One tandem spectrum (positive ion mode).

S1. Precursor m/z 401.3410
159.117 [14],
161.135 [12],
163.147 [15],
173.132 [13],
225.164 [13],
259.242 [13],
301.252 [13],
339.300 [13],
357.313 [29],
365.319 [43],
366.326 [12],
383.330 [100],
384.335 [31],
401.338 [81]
The ion is C27H45O2+. Retention 9.8 min.
Candidates, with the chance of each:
- alfacalcidol, C=C1C(=CC=C2CCCC3(C)C2CCC3C(C)CCCC(C)C)CC(O)CC1O as [M+H]+, p=40%
- 7-Dehydrocholesterol 5,6-oxide, CC(C)CCCC(C)C1CCC2C3=CC4OC45CC(O)CCC5(C)C3CCC21C as [M+H]+, p=11%
- 7-Oxocholesterol, CC(C)CCCC(C)C1CCC2C3C(=O)C=C4CC(O)CCC4(C)C3CCC12C as [M+H]+, p=7%
- CC(C)CCCC(C)C1CCC2C3C(C=O)=C4CC(O)CCC4(C)C3CCC12C as [M+H]+, p=6%
- cholestan-6-oxo-3,5-diol (LMST01010126), CC(C)CCCC(C)C1CCC2C3CC(=O)C4(O)CC(O)CCC4(C)C3CCC12C as [M+H-H2O]+, p=5%
- other, p=31%
Peak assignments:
- m/z 401.338 precursor
- m/z 383.330 C27H43O+
- m/z 365.319 C27H41+
- m/z 357.313 C25H41O+
- m/z 301.252 C21H33O+
- m/z 259.242 C19H31+
- m/z 173.132 C13H17+
- m/z 163.147 C12H19+
- m/z 159.117 C12H15+

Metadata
Source: Cyanobacteria
Instrument: maXis
Preparation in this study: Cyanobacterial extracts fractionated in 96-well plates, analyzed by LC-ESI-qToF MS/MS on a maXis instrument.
Method: LC-ESI-qToF MS/MS, maXis
Study: Cyanobacteria
